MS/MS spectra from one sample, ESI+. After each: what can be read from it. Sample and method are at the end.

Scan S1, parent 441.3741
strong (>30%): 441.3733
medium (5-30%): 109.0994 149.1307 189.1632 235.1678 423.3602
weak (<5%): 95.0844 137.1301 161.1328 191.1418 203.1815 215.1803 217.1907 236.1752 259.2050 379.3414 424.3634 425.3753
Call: Ion formula C30H49O2+; adduct and structure open. Likely class: Prenol lipids. Confidence 1.00. Retention time: 815 s.

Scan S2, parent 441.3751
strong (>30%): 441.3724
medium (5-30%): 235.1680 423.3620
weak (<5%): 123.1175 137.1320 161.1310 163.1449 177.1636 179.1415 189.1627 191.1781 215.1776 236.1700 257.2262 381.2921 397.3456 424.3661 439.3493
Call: Ion formula C30H49O2+; adduct and structure open. Likely class: Prenol lipids. Confidence 1.00. Retention time: 816 s.

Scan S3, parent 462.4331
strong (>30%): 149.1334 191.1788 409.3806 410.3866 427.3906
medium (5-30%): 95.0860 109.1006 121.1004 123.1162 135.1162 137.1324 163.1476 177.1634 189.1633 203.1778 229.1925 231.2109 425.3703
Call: Likely formula C30H52O2 ([M+NH4]+, ion C30H56NO2+). Confidence 0.95. Retention time: 822 s.

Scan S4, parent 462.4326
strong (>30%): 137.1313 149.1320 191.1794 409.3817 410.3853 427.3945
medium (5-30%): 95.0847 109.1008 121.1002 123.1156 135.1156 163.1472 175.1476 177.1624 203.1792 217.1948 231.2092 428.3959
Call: Likely formula C30H52O2 ([M+NH4]+, ion C30H56NO2+). Confidence 0.95. Retention time: 823 s.

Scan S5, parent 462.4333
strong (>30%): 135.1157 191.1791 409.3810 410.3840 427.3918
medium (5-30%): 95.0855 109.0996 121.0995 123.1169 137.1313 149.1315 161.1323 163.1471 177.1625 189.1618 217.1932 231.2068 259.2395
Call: Likely formula C30H52O2 ([M+NH4]+, ion C30H56NO2+). Confidence 0.95. Retention time: 824 s.

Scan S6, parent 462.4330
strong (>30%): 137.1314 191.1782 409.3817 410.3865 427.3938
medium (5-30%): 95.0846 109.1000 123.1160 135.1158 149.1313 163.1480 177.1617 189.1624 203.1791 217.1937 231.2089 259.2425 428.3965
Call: Likely formula C30H52O2 ([M+NH4]+, ion C30H56NO2+). Confidence 0.95. Retention time: 825 s.

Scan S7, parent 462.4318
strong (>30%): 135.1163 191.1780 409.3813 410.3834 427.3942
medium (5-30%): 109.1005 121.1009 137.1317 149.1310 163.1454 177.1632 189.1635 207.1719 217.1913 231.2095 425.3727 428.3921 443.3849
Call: Likely formula C30H52O2 ([M+NH4]+, ion C30H56NO2+). Confidence 0.94. Retention time: 825 s.

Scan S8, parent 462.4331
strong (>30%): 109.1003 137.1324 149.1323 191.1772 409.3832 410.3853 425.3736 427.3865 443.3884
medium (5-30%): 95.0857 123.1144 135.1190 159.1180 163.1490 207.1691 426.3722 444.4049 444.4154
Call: Likely formula C30H52O2 ([M+NH4]+, ion C30H56NO2+). Confidence 0.91. Retention time: 826 s.

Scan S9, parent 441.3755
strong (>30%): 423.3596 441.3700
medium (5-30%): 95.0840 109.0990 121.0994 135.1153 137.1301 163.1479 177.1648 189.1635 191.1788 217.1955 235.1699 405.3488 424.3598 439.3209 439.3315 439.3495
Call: Ion formula C30H49O2+; adduct and structure open. Likely class: Prenol lipids. Confidence 0.97. Retention time: 827 s.
Ranked candidates: 0.30 Protopanaxatriol, CC(C)=CCCC(C)(O)C1CCC2(C)C1C(O)CC1C3(C)CCC(O)C(C)(C)C3C(O)CC12C as [M+H-2H2O]+ | 0.04 Betulinaldehyde, C=C(C)C1CCC2(C=O)CCC3(C)C(CCC4C5(C)CCC(O)C(C)(C)C5CCC43C)C12 as [M+H]+ | 0.66 none of these

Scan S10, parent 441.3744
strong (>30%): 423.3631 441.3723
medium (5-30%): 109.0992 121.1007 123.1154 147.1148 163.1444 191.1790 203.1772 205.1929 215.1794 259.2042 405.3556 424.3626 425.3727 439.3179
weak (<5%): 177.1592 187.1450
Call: Ion formula C30H49O2+; adduct and structure open. Likely class: Prenol lipids. Confidence 0.99. Retention time: 828 s.

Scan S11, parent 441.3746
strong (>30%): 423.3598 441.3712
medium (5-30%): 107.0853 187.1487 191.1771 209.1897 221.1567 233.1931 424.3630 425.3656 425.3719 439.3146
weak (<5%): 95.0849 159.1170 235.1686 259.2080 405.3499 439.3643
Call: Ion formula C30H49O2+; adduct and structure open. Confidence 0.95. Retention time: 829 s.
Ranked candidates for C30H48O2 [M+H]+: 0.19 Betulinaldehyde, C=C(C)C1CCC2(C=O)CCC3(C)C(CCC4C5(C)CCC(O)C(C)(C)C5CCC43C)C12 | 0.81 none of these

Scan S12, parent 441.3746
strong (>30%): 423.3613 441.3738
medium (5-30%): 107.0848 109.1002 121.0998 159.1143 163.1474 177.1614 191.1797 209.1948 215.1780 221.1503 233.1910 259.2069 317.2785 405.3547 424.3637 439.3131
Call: Ion formula C30H49O2+; adduct and structure open. Confidence 1.00. Retention time: 830 s.

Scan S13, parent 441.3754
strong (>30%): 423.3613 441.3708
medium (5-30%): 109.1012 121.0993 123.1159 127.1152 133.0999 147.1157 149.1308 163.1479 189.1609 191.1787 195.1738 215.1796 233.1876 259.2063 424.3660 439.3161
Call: Ion formula C30H49O2+; adduct and structure open. Confidence 1.00. Retention time: 831 s.

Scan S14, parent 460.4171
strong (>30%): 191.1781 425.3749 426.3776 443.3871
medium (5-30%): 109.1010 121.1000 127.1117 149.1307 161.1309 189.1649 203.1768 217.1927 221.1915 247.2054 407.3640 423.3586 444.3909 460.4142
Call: Likely formula C30H50O2 ([M+NH4]+, ion C30H54NO2+). Confidence 0.97. Retention time: 837 s.

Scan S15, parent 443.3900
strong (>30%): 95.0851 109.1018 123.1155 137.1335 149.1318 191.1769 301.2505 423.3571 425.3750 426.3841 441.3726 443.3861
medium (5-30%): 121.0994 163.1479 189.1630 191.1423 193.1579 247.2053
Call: Ion formula C30H51O2+; adduct and structure open. Confidence 1.00. Retention time: 840 s.

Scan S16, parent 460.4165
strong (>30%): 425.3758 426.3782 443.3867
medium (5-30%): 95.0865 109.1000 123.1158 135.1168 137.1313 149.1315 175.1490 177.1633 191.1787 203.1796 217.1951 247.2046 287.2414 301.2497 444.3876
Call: Likely formula C30H50O2 ([M+NH4]+, ion C30H54NO2+). Confidence 0.95. Retention time: 840 s.

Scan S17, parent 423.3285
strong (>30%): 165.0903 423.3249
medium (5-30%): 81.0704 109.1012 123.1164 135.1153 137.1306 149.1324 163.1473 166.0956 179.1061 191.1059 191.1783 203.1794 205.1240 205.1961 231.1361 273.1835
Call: Ion formula C29H43O2+; adduct and structure open. Confidence 0.95. Retention time: 845 s.
Ranked candidates for C29H44O3 [M+H-H2O]+: 0.30 Vatiquinone, CC(C)=CCCC(C)=CCCC(C)=CCCC(C)(O)CCC1=C(C)C(=O)C(C)=C(C)C1=O | 0.70 none of these

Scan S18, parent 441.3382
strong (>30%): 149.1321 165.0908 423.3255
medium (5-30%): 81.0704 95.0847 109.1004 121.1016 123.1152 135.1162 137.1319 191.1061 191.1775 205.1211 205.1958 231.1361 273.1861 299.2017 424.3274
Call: Likely formula C29H44O3 ([M+H]+, ion C29H45O3+). Likely class: Prenol lipids. Confidence 0.77. Retention time: 845 s.
Ranked candidates for C29H44O3 [M+H]+: 0.18 Vatiquinone, CC(C)=CCCC(C)=CCCC(C)=CCCC(C)(O)CCC1=C(C)C(=O)C(C)=C(C)C1=O | 0.06 13'-hydroxy-alpha-tocotrienol, CC(=CCCC(C)=CCCC(C)=CCCC1(C)CCc2c(C)c(O)c(C)c(C)c2O1)CO | 0.76 none of these

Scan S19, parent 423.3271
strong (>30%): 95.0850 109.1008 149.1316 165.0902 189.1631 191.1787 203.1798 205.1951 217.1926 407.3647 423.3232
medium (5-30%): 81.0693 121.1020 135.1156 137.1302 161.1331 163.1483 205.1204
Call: Ion formula C29H43O2+; adduct and structure open. Confidence 0.95. Retention time: 848 s.
Ranked candidates for C29H44O3 [M+H-H2O]+: 0.30 Vatiquinone, CC(C)=CCCC(C)=CCCC(C)=CCCC(C)(O)CCC1=C(C)C(=O)C(C)=C(C)C1=O | 0.70 none of these

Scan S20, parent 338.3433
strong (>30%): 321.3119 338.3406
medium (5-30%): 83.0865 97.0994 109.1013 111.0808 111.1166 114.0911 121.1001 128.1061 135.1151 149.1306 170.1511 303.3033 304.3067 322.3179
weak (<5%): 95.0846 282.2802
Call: Ion formula C22H44NO+; adduct and structure open. Likely class: Fatty Acyls. Confidence 1.00. Retention time: 849 s.

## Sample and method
Mass spectrometer: Maxis II q-TOF
Preparation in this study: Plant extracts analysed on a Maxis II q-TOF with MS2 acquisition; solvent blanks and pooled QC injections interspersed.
Run type: pooled QC
Project: Various plant parts
